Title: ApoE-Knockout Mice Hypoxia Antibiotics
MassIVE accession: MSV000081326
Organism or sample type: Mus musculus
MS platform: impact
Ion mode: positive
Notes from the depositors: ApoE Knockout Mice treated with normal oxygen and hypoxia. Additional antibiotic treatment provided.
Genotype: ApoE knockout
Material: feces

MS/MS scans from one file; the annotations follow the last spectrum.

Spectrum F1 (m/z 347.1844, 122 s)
105.0682; 19
121.0680; 27
128.0623; 21 "C10H8+•"
131.0861; 28 "C10H11+"
133.1030; 22
145.0651; 60 "C10H9O+"
146.0987; 18
147.0811; 33 "C10H11O+"
153.0922; 21 "C9H13O2+ (C11H14O3 lost)"
155.0854; 25 "C12H11+ (C8H16O5 lost)"
157.1031; 20
159.0826; 30
159.1177; 25 "C12H15+ (C8H12O5 lost)"
163.0762; 56 "C10H11O2+ (C10H16O3 lost)"
169.1030; 33
171.1177; 34 "C13H15+ (C7H12O5 lost)"
173.0979; 20
181.1007; 38 "C14H13+ (C6H14O5 lost)"
183.0851; 26
185.0976; 29 "C13H13O+ (C7H14O4 lost)"
187.1124; 26 "C13H15O+ (C7H12O4 lost)"
193.1033; 28
195.1186; 30 "C15H15+ (C5H12O5 lost)"
197.0972; 29 "C14H13O+ (C6H14O4 lost)"
199.1124; 36 "C14H15O+ (C6H12O4 lost)"
206.1104; 19
207.1160; 28
209.1302; 23
210.1426; 29
215.1066; 29 "C14H15O2+ (C6H12O3 lost)"
225.1234; 32
227.1061; 21 "C15H15O2+ (C5H12O3 lost)"
255.1383; 20 "C17H19O2+ (C3H8O3 lost)"
265.1571; 26 "C19H21O+ (CH6O4 lost)"
329.1731; 22 "C20H25O4+ (H2O lost)"
347.1847; 100 "C20H27O5+ (precursor)"
Spectrum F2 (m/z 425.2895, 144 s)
99.0441; 12
105.0707; 18 "C8H9+"
107.0876; 17
109.1012; 15 "C8H13+"
131.0855; 18 "C10H11+"
133.1013; 22 "C10H13+"
143.0848; 12
145.1014; 40 "C11H13+"
147.1170; 29 "C11H15+"
155.0855; 12
157.1001; 11
159.1167; 30 "C12H15+"
161.1336; 45 "C12H17+"
169.1019; 17
171.1153; 19
173.1328; 18 "C13H17+"
175.1134; 17
177.1295; 12
185.1331; 16 "C14H17+"
195.1362; 14
199.1454; 15
201.1670; 16
211.1498; 20 "C16H19+"
213.1640; 24 "C16H21+"
237.1642; 16
241.1960; 12
245.1532; 16
271.1688; 11
299.1982; 15
313.2133; 16
337.2518; 16
353.2475; 30 "C24H33O2+ (H8O4 lost)"
355.2630; 100
356.2644; 26
371.2567; 16 "C24H35O3+ (3 H2O lost)"
373.2726; 21
Spectrum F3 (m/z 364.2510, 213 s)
93.0702; 9
95.0837; 5
108.0109; 23 "C2H6NO2S+"
108.9949; 8
123.1152; 10
125.9982; 5
126.0226; 100 "C2H8NO3S+"
127.0280; 6
128.0265; 6
267.1484; 5
Spectrum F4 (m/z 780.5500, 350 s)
146.9825; 23
184.0740; 100 "C5H15NO4P+"
185.0770; 8
524.5045; 7 "C33H66NO3+"
595.4700; 11
597.4877; 6
719.4608; 6
721.4626; 5
778.5308; 10
780.5529; 8 "C44H79NO8P+ (precursor)"
Spectrum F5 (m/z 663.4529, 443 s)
98.0968; 7
245.1811; 7
250.2413; 8
252.0383; 9
283.2639; 10
311.2894; 5
383.1401; 16 "C22H24O4P+"
385.1385; 8
408.2954; 7
439.2071; 34 "C26H32O4P+"
440.2112; 8
441.2104; 5
495.1284; 6
495.2628; 100
496.2674; 44
523.4359; 11
551.3266; 49 "C34H48O4P+ (C8H16 lost)"
552.3286; 30
553.3389; 8
607.3832; 21
608.3911; 25

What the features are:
F1 (347.1844): Ion formula C20H27O5+; adduct and structure open.
F2 (425.2895): Level 3: related to the [M+H-H2O]+ ion of Muricholic acid, CC(CCC(=O)O)C1CCC2C3C(O)C(O)C4CC(O)CCC4(C)C3CCC12C, with +H2O2 (+34.0055 Da). That gives C24H41O6+. Treat the relationship as a lead only.
F3 (364.2510): C18H37NO4S, [M+H]+: Tau-C16:0 or an isomer (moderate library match). CCCCCCCCCCCCCCCC(=O)NCCS(=O)(=O)O Chain isomers are possible.
F4 (780.5500): C44H79NO8P+; most likely C44H78NO8P as [M+H]+. No structure assigned. Likely class: Glycerophospholipids.
F5 (663.4529): Putatively Tris(2,4-di-tert-butylphenyl)phosphate (C42H63O4P, [M+H]+): CC(C)(C)c1ccc(OP(=O)(Oc2ccc(C(C)(C)C)cc2C(C)(C)C)Oc2ccc(C(C)(C)C)cc2C(C)(C)C)c(C(C)(C)C)c1
